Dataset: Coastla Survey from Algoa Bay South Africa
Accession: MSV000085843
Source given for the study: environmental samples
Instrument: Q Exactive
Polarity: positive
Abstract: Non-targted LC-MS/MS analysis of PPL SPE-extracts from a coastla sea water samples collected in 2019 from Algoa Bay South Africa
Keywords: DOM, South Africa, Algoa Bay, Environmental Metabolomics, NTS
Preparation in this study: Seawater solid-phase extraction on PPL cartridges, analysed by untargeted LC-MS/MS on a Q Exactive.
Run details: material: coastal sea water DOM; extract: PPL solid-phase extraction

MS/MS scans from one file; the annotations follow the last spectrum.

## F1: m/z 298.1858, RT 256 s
    103.076/413 <C5H11O2+ loss of C7H17NO5>
    117.055/1000 <C5H9O3+ loss of C7H19NO4>
    147.101/151 <C7H15O3+ loss of C5H13NO4>
    161.081/67 <C7H13O4+ loss of C5H15NO3>
    281.160/55 <C12H25O7+ loss of NH3>
    298.185/22 <C12H28NO7+ (precursor)>
## F2: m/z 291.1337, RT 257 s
    84.081/120 <C5H10N+>
    124.076/51 <C7H10NO+ loss of C8H9NO3>
    151.073/39
    202.123/36 <C13H16NO+ loss of C2H3NO3>
    213.102/38 <C13H13N2O+ loss of C2H6O3>
    231.114/141
    231.152/30
    241.097/144 <C14H13N2O2+ loss of CH6O2>
    242.103/33
    245.127/86
    246.112/70 <C14H16NO3+ loss of CH3NO>
    259.108/128 <C14H15N2O3+ loss of CH4O>
    259.144/46
    273.086/33
    273.123/419 <C15H17N2O3+ loss of H2O>
    273.157/71
    274.108/51 <C15H16NO4+ loss of NH3>
    291.133/1000 <C15H19N2O4+ (precursor)>
## F3: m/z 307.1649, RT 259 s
    124.076/37
    147.092/1000 <C9H11N2+ loss of C7H12O4>
    205.098/37
    229.137/49
    233.096/35
    243.112/39
    243.139/37
    247.107/34
    247.147/29
    257.129/37
    261.121/35
    261.161/34
    275.103/71
    275.139/238 <C15H19N2O3+ loss of CH4O>
    289.116/68
    289.154/399 <C16H21N2O3+ loss of H2O>
    290.140/32
    307.165/737 <C16H23N2O4+ (precursor)>
## F4: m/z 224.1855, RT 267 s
    99.081/33
    117.055/86 <C5H9O3+ loss of C5H17NO>
    117.091/247 <C6H13O2+ loss of C4H13NO2>
    131.107/1000 <C7H15O2+ loss of C3H11NO2>
    175.133/41 <C9H19O3+ loss of CH7NO>
    189.148/52 <C10H21O3+ loss of H2O + NH3>
    207.159/383 <C10H23O4+ loss of NH3>
## F5: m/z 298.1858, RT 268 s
    103.076/409 <C5H11O2+ loss of C7H17NO5>
    117.055/1000 <C5H9O3+ loss of C7H19NO4>
    147.102/189 <C7H15O3+ loss of C5H13NO4>
    161.081/64 <C7H13O4+ loss of C5H15NO3>
    281.162/49
## F6: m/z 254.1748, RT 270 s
    81.070/95 <C6H9+ loss of C8H15NO3>
    84.045/191 <C4H6NO+ loss of C10H18O2>
    85.065/562 <C5H9O+ loss of C9H15NO2>
    89.060/86
    103.076/372 <C5H11O2+ loss of C9H13NO>
    107.086/109 <C8H11+ loss of C6H13NO3>
    117.055/660 <C5H9O3+ loss of C9H15N>
    124.076/127 <C7H10NO+ loss of C7H14O2>
    136.075/80 <C8H10NO+ loss of C6H14O2>
    154.086/1000 <C8H12NO2+ loss of C6H12O>
    164.070/85
    194.117/140 <C11H16NO2+ loss of C3H8O>
    219.102/91
    222.112/188
    236.128/213
    236.164/768 <C14H22NO2+ loss of H2O>
    237.112/107
    254.175/508 <C14H24NO3+ (precursor)>
## F7: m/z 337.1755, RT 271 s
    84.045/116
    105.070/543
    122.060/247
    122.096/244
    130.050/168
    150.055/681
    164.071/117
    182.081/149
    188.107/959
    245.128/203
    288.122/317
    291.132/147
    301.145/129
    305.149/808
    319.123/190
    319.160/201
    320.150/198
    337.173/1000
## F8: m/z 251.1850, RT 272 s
    99.081/66 <C6H11O+ loss of C6H16O4>
    117.091/1000 <C6H13O2+ loss of C6H14O3>
    138.091/52
    145.101/60
    149.096/40
    153.050/44
    159.117/41
    163.112/58 <C11H15O+ loss of CH12O4>
    173.096/47
    175.133/146 <C9H19O3+ loss of C3H8O2>
    187.112/47
    191.106/72
    205.121/68
    206.118/44
    219.114/48
    233.119/67
    234.112/50
    251.182/290

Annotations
F1 (298.1858): Likely formula C12H24O7 ([M+NH4]+, ion C12H28NO7+). Likely class: Carboxylic acids and derivatives.
Ranked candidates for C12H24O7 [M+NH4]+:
- COCCOCCOCCOCCOCC(=O)OC 0.43
- COCCOCCOCCOCCOC(=O)COC 0.25
- other 0.32
F2 (291.1337): Ion formula C15H19N2O4+; adduct and structure open.
F3 (307.1649): Ion formula C16H23N2O4+; adduct and structure open.
F4 (224.1855): Likely formula C10H22O4 ([M+NH4]+, ion C10H26NO4+). Likely class: Organooxygen compounds. Estimated probability 0.99.
Ranked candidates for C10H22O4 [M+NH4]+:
- COCC(C)OCC(C)OCC(C)O 0.08
- 3-[3-(3-methoxypropoxy)propoxy]propan-1-ol, COCCCOCCCOCCCO 0.07
- 1-[1-(2-methoxypropoxy)propan-2-yloxy]propan-2-ol, COC(C)COCC(C)OCC(C)O 0.07
- 1-[2-(2-methoxypropoxy)propoxy]propan-2-ol, COC(C)COC(C)COCC(C)O 0.03
- other 0.75
F5 (298.1858): Likely formula C12H24O7 ([M+NH4]+, ion C12H28NO7+). Likely class: Carboxylic acids and derivatives.
Ranked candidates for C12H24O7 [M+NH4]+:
- COCCOCCOCCOCCOCC(=O)OC 0.43
- COCCOCCOCCOCCOC(=O)COC 0.25
- other 0.32
F6 (254.1748): Ion formula C14H24NO3+; adduct and structure open. Estimated probability 0.99.
F7 (337.1755): Not annotated.
F8 (251.1850): Likely formula C12H26O5 ([M+H]+, ion C12H27O5+). Likely class: Organooxygen compounds.
